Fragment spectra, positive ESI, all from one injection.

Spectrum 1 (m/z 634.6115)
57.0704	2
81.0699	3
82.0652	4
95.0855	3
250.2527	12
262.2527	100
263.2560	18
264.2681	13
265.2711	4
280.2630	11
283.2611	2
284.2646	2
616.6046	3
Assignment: Fragment formulas: 264.2681 C18H34N+, 262.2527 C18H32N+, 250.2527 C17H32N+. Likely formula C41H79NO3 ([M+H]+, ion C41H80NO3+). Class: Fatty Acyls. Retention time: 6.0 min.

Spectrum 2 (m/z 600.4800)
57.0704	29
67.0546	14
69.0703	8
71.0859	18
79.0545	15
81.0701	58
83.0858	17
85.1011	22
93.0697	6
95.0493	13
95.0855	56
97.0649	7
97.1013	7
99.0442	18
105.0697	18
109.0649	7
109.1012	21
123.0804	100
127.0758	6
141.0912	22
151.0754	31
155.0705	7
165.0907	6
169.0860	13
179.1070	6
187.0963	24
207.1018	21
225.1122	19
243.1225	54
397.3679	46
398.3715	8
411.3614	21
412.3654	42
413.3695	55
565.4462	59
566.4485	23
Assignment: Assigned ions: 565.4462 C34H61O6+, 123.0804 C8H11O+, 95.0855 C7H11+, 81.0701 C6H9+. Likely formula C34H62O7 ([M+NH4]+, ion C34H66NO7+). Class: Glycerolipids. Retention time: 6.1 min.

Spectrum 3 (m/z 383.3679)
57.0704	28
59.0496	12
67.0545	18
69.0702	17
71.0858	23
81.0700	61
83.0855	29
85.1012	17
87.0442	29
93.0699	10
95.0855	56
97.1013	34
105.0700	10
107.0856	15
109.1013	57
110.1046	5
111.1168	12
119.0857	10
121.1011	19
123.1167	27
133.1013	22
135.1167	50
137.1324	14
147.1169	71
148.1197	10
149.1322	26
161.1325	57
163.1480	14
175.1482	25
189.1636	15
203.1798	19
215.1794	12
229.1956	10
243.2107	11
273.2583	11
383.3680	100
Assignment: The ion is C28H47+. Retention time: 5.6 min.
Candidates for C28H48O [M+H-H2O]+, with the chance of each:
- Campesterol, CC(C)C(C)CCC(C)C1CCC2C3CC=C4CC(O)CCC4(C)C3CCC12C 28%
- other 72%

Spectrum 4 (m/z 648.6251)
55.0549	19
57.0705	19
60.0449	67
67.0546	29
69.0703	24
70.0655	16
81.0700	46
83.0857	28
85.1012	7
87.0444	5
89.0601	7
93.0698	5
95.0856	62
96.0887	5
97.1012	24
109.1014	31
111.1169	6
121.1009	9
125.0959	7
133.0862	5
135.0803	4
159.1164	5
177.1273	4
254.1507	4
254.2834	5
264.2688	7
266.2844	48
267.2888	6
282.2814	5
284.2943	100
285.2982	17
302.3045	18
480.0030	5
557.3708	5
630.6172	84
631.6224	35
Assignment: Peaks explained: 630.6172 C42H80NO2+, 284.2943 C18H38NO+, 95.0856 C7H11+, 60.0449 C2H6NO+. The ion is C42H82NO3+. Class: Sphingolipids. Retention time: 5.7 min.

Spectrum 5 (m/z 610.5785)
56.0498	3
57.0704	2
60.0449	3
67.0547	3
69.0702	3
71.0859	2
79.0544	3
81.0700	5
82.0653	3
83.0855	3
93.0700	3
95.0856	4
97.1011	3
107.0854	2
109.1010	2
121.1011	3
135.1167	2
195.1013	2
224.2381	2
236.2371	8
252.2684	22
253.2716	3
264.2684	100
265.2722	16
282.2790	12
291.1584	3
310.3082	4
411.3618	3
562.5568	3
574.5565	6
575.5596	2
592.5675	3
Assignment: Peaks explained: 264.2684 C18H34N+, 252.2684 C17H34N+. Likely formula C38H75NO4 ([M+H]+, ion C38H76NO4+). Class: Sphingolipids. Retention time: 6.2 min.

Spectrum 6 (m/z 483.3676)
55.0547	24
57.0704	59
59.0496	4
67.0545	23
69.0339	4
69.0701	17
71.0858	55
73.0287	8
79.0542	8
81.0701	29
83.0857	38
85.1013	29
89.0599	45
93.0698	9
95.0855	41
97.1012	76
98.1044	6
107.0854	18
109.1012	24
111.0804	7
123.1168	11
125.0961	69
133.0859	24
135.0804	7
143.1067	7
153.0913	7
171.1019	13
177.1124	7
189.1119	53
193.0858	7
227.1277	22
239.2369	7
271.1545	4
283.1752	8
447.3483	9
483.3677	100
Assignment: The ion is C28H51O6+. May be an in-source fragment. Retention time: 5.4 min.

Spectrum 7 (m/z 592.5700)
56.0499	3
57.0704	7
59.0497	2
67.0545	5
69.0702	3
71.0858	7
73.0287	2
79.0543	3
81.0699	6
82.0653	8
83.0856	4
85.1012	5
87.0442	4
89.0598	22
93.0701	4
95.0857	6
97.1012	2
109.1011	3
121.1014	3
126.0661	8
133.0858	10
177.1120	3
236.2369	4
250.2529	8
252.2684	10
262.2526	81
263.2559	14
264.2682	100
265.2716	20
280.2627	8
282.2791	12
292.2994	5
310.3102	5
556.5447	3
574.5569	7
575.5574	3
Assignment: Peaks explained: 282.2791 C18H36NO+, 264.2682 C18H34N+, 262.2526 C18H32N+. Likely formula C38H73NO3 ([M+H]+, ion C38H74NO3+). Class: Sphingolipids. Retention time: 5.7 min.

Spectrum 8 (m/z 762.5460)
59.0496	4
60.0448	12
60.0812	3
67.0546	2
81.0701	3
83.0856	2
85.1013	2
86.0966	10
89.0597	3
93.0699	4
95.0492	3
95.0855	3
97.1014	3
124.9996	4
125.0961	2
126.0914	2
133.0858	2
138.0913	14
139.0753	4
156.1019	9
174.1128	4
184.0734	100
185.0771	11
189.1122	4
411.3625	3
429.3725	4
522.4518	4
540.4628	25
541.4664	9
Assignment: Fragments: 184.0734 C5H15NO4P+, 138.0913 C8H12NO+, 86.0966 C5H12N+, 60.0448 C2H6NO+. Level 3: PC O-36:7 | C44H76NO7P | [M+H]+. Only the total of carbons and double bonds is known. Retention time: 5.4 min.

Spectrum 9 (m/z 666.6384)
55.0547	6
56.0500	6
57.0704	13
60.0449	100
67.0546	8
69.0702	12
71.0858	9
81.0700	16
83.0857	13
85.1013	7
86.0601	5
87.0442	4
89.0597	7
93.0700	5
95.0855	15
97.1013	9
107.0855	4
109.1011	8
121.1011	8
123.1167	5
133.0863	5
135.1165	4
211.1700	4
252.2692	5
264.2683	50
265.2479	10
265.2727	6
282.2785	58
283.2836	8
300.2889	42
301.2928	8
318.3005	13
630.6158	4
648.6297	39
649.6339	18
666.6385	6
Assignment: Likely formula C42H83NO4 ([M+H]+, ion C42H84NO4+). Class: Sphingolipids. Retention time: 5.7 min.

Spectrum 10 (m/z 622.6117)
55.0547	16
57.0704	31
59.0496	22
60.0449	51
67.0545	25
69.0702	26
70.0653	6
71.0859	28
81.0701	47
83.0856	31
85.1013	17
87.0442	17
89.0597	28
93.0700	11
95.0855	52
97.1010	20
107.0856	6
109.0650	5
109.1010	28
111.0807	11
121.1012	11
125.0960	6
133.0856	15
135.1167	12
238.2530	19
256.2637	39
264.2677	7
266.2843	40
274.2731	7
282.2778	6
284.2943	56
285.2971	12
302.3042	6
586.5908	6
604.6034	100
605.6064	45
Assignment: The ion is C40H80NO3+. Retention time: 5.7 min.

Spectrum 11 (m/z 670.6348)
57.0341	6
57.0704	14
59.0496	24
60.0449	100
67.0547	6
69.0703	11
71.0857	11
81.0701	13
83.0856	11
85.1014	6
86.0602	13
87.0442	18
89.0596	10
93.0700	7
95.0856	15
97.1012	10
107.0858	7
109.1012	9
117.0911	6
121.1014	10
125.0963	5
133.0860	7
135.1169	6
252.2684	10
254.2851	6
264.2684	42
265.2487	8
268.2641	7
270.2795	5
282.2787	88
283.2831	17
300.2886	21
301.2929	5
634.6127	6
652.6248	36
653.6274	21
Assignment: Main product ions: 282.2787 C18H36NO+, 60.0449 C2H6NO+. The ion is C41H84NO5+. Class: Sphingolipids. Retention time: 5.6 min.

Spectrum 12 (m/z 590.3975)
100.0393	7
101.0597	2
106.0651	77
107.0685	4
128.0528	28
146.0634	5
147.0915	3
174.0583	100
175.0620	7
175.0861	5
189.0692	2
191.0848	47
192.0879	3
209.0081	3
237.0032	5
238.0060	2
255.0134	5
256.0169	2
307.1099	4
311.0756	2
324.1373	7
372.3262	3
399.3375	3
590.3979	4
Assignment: Assigned ions: 175.0861 C10H11N2O+, 174.0583 C7H12NO2S+, 146.0634 C6H12NOS+, 128.0528 C6H10NS+, 106.0651 C7H8N+, 100.0393 C4H6NO2+. Likely formula C33H55N3O4S ([M+H]+, ion C33H56N3O4S+). Class: Carboxylic acids and derivatives. Retention time: 5.3 min.
Candidates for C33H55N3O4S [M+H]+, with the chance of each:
- CCCCCCCCCCCCCCCCCC(=O)NC(C(=O)NCC1NC(C(=O)O)C(C)(C)S1)c1ccccc1 (in silico) 22%
- other 78%

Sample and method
Source: Homo sapiens
Acquired on: Q Exactive
Study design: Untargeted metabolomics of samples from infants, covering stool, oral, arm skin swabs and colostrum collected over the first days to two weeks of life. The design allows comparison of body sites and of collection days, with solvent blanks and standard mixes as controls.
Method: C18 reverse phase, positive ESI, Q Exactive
Time: day 4
Material: feces
Extract: ethanol-water (9:1)
